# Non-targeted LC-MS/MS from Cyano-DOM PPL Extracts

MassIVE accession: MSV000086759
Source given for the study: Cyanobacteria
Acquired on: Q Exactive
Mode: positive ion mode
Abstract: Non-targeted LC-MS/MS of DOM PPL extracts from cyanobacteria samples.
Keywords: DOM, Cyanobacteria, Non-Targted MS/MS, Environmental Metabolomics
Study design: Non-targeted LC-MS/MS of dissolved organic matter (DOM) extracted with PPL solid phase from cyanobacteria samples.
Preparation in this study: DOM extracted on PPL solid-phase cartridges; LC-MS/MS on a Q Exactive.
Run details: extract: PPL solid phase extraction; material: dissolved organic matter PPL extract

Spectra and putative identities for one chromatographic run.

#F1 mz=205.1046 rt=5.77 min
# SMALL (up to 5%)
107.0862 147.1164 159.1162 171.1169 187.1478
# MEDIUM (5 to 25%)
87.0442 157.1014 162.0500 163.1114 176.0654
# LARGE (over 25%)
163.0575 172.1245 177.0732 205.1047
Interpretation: Composition C13H17S+; not identified further.
Fragment ions: 205.1047 C13H17S+ precursor; 177.0732 C11H13S+ (loss of C2H4); 176.0654 C11H12S+•; 172.1245 C13H16+•; 171.1169 C13H15+ (loss of H2S); 163.0575 C10H11S+ (loss of C3H6); 159.1162 C12H15+ (loss of CH2S); 157.1014 C12H13+ (loss of CH4S); 147.1164 C11H15+ (loss of C2H2S); 107.0862 C8H11+ (loss of C5H6S)

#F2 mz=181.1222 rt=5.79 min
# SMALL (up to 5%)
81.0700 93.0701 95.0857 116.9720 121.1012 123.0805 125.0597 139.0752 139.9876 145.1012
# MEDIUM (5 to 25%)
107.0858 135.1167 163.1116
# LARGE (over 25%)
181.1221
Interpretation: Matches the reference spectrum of Dihydroactinidiolide. Formula C11H16O2, ion [M+H]+, structure C1(=O)C=C2C(C)(C)CCCC2(C)O1. Isomers are not excluded. Class: Organoheterocyclic compounds / Benzofurans.
Fragment ions: 181.1221 C11H17O2+ precursor; 163.1116 C11H15O+ (loss of H2O); 145.1012 C11H13+ (loss of 2 H2O); 139.0752 C8H11O2+ (loss of C3H6); 135.1167 C10H15+ (loss of CH2O2); 125.0597 C7H9O2+ (loss of C4H8); 123.0805 C8H11O+ (loss of C3H6O); 121.1012 C9H13+ (loss of C2H4O2); 107.0858 C8H11+ (loss of C3H6O2); 95.0857 C7H11+ (loss of C4H6O2); 93.0701 C7H9+ (loss of C4H8O2); 81.0700 C6H9+ (loss of C5H8O2)

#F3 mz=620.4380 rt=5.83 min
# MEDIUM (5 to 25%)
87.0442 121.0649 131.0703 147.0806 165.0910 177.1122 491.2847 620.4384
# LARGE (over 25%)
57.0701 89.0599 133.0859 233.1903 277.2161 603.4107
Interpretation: Composition C32H62NO10+; not identified further.
Fragment ions: 620.4384 C32H62NO10+ precursor; 603.4107 C32H59O10+ (loss of NH3); 491.2847 C24H43O10+ (loss of C8H19N); 277.2161 C18H29O2+; 233.1903 C16H25O+; 177.1122 C8H17O4+; 165.0910 C10H13O2+; 147.0806 C10H11O+; 133.0859 C6H13O3+; 131.0703 C6H11O3+; 121.0649 C8H9O+; 89.0599 C4H9O2+; 87.0442 C4H7O2+; 57.0701 C4H9+

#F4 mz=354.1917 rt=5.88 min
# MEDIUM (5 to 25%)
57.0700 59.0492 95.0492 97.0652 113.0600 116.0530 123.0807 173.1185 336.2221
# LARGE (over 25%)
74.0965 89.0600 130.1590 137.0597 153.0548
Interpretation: Composition C18H28NO6+; not identified further.
Fragment ions: 153.0548 C8H9O3+; 137.0597 C8H9O2+; 123.0807 C8H11O+; 113.0600 C6H9O2+; 97.0652 C6H9O+; 95.0492 C6H7O+; 89.0600 C4H9O2+; 59.0492 C3H7O+; 57.0700 C4H9+

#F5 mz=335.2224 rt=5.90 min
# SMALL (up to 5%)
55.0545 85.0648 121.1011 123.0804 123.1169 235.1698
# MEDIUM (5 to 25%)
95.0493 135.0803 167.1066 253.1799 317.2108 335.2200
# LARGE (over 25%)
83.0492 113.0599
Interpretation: Composition C20H31O4+; not identified further.
Fragment ions: 335.2200 C20H31O4+ precursor; 317.2108 C20H29O3+ (loss of H2O); 253.1799 C15H25O3+ (loss of C5H6O); 235.1698 C15H23O2+ (loss of C5H8O2); 167.1066 C10H15O2+ (loss of C10H16O2); 135.0803 C9H11O+; 123.1169 C9H15+; 113.0599 C6H9O2+; 95.0493 C6H7O+; 83.0492 C5H7O+

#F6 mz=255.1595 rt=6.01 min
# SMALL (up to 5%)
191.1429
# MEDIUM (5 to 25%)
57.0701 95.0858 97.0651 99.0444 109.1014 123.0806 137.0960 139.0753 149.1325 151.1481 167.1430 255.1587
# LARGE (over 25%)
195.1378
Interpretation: Composition C14H23O4+; not identified further.
Fragment ions: 255.1587 C14H23O4+ precursor; 195.1378 C12H19O2+ (loss of C2H4O2); 191.1429 C13H19O+ (loss of CH2O2 + H2O); 167.1430 C11H19O+ (loss of C3H4O3); 151.1481 C11H19+ (loss of C3H4O4); 149.1325 C11H17+ (loss of C3H6O4); 139.0753 C8H11O2+ (loss of C6H12O2); 137.0960 C9H13O+ (loss of C5H10O3); 123.0806 C8H11O+ (loss of C6H12O3); 109.1014 C8H13+ (loss of C6H10O4); 99.0444 C5H7O2+ (loss of C9H16O2); 97.0651 C6H9O+ (loss of C8H14O3); 95.0858 C7H11+ (loss of C7H12O4); 57.0701 C4H9+ (loss of C10H14O4)

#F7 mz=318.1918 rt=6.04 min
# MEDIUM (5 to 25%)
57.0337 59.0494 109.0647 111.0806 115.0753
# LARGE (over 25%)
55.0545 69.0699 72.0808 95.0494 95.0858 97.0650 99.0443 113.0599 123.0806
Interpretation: Composition C15H28NO6+; not identified further.
Fragment ions: 123.0806 C8H11O+ (loss of C7H17NO5); 115.0753 C6H11O2+; 113.0599 C6H9O2+; 111.0806 C7H11O+; 109.0647 C7H9O+; 99.0443 C5H7O2+; 97.0650 C6H9O+; 95.0858 C7H11+; 95.0494 C6H7O+; 69.0699 C5H9+; 59.0494 C3H7O+; 57.0337 C3H5O+; 55.0545 C4H7+

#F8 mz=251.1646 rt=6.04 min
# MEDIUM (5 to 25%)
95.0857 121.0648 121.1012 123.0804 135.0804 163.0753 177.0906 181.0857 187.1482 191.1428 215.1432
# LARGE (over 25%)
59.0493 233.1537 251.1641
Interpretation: Ion C15H23O3+, likely [M+H]+ of C15H22O3; structure open.
Fragment ions: 251.1641 C15H23O3+ precursor; 233.1537 C15H21O2+ (loss of H2O); 215.1432 C15H19O+ (loss of 2 H2O); 191.1428 C13H19O+ (loss of C2H4O2); 187.1482 C14H19+ (loss of CH2O2 + H2O); 181.0857 C10H13O3+ (loss of C5H10); 177.0906 C11H13O2+ (loss of C4H10O); 163.0753 C10H11O2+ (loss of C5H12O); 135.0804 C9H11O+ (loss of C6H12O2); 123.0804 C8H11O+ (loss of C7H12O2); 121.1012 C9H13+ (loss of C6H10O3); 121.0648 C8H9O+ (loss of C7H14O2); 95.0857 C7H11+ (loss of C8H12O3); 59.0493 C3H7O+ (loss of C12H16O2)
